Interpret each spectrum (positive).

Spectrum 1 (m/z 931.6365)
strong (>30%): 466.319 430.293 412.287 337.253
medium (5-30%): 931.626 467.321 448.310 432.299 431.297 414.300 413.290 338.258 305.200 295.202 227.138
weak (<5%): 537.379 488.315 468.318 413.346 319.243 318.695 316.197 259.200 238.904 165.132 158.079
Composition C52H87N2O12+; not identified further. Likely class: Steroids and steroid derivatives. Confidence 1.00. It comes off at 245 s.
Fragment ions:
227.138 C11H19N2O3+
259.200 C13H27N2O3+
295.202 C16H27N2O3+
305.200 C21H25N2+
319.243 C24H31+
414.300 C26H40NO3+
430.293 C26H40NO4+
448.310 C26H42NO5+
466.319 C26H44NO6+
468.318 C22H46NO9+
488.315 C32H42NO3+
931.626 C52H87N2O12+ precursor

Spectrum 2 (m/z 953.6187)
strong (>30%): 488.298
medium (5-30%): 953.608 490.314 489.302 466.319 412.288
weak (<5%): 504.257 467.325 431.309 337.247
Composition C52H86N2NaO12+; not identified further. Likely class: Steroids and steroid derivatives. Confidence 1.00. It comes off at 245 s.
Chance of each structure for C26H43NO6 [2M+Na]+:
glycocholic acid, CC(CCC(=O)NCC(=O)O)C1CCC2C3C(O)CC4CC(O)CCC4(C)C3CC(O)C12C, p=30%
not listed, p=70%

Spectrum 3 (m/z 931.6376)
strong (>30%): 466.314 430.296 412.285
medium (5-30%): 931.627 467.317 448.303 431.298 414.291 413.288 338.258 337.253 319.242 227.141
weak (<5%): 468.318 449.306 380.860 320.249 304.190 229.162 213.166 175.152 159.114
Composition C52H87N2O12+; not identified further. Likely class: Steroids and steroid derivatives. Confidence 1.00. It comes off at 246 s.
Chance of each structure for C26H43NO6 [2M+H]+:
glycocholic acid, CC(CCC(=O)NCC(=O)O)C1CCC2C3C(O)CC4CC(O)CCC4(C)C3CC(O)C12C, p=30%
not listed, p=70%
Fragment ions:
213.166 C16H21+
319.242 C24H31+
337.253 C24H33O+
412.285 C26H38NO3+
430.296 C26H40NO4+
931.627 C52H87N2O12+ precursor

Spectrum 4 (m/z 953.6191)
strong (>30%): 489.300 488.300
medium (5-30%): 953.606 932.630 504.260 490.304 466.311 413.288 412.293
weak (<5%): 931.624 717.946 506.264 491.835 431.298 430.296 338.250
Composition C52H86N2NaO12+; not identified further. Likely class: Steroids and steroid derivatives. Confidence 1.00. It comes off at 246 s.
Chance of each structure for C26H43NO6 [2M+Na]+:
glycocholic acid, CC(CCC(=O)NCC(=O)O)C1CCC2C3C(O)CC4CC(O)CCC4(C)C3CC(O)C12C, p=30%
not listed, p=70%

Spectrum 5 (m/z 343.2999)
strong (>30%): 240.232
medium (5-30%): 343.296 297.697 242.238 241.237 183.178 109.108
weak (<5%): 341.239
Composition C19H39N2O3+; not identified further. Likely class: Carboxylic acids and derivatives. Confidence 1.00. It comes off at 265 s.
Fragment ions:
240.232 C15H30NO+
343.296 C19H39N2O3+ precursor

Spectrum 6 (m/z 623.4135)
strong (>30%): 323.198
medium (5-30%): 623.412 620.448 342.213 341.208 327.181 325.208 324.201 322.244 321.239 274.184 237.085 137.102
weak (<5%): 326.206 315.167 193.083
Composition C40H56NaO4+; not identified further. Confidence 0.95. It comes off at 509 s.
Fragment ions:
193.083 C9H14NaO3+
623.412 C40H56NaO4+ precursor

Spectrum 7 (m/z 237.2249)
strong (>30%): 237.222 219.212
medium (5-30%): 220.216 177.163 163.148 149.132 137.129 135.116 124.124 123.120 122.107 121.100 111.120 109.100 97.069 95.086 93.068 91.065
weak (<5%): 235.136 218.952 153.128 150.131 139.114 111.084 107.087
Composition C16H29O+; not identified further. Confidence 1.00. It comes off at 558 s.
Fragment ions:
95.086 C7H11+
107.087 C8H11+
109.100 C8H13+
121.100 C9H13+
135.116 C10H15+
149.132 C11H17+ (C5H12O lost)
153.128 C10H17O+ (C6H12 lost)
163.148 C12H19+ (C4H10O lost)
177.163 C13H21+ (C3H8O lost)
219.212 C16H27+ (H2O lost)
237.222 C16H29O+ precursor

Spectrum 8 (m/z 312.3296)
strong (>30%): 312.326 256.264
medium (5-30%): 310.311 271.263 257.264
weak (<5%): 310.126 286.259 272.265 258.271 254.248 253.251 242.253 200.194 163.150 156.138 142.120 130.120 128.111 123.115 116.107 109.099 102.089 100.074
Ion C20H42NO+, likely [M+H]+ of C20H41NO; structure open. Confidence 0.93. It comes off at 638 s.
Fragment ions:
116.107 C6H14NO+
156.138 C9H18NO+
253.251 C17H33O+ (C3H9N lost)
256.264 C16H34NO+ (C4H8 lost)
312.326 C20H42NO+ precursor

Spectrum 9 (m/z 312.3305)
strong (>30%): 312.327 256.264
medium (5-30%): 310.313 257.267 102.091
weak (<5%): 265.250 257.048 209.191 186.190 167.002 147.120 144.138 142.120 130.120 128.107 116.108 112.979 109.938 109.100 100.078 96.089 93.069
Ion C20H42NO+, likely [M+H]+ of C20H41NO; structure open. Confidence 0.91. It comes off at 643 s.
Fragment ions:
102.091 C5H12NO+
109.100 C8H13+
116.108 C6H14NO+
128.107 C7H14NO+
144.138 C8H18NO+
256.264 C16H34NO+ (C4H8 lost)
312.327 C20H42NO+ precursor

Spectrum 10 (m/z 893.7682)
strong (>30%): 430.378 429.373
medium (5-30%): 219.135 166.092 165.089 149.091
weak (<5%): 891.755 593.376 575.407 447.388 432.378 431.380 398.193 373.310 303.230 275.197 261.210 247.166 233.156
Composition C58H101O6+; not identified further. Confidence 0.97. It comes off at 755 s.
Fragment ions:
165.089 C10H13O2+
429.373 C29H49O2+

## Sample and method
Organism: Cyanobacteria
MS platform: maXis
Preparation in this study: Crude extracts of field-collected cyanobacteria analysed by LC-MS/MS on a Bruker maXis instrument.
Method: maXis LC-MS/MS
Material: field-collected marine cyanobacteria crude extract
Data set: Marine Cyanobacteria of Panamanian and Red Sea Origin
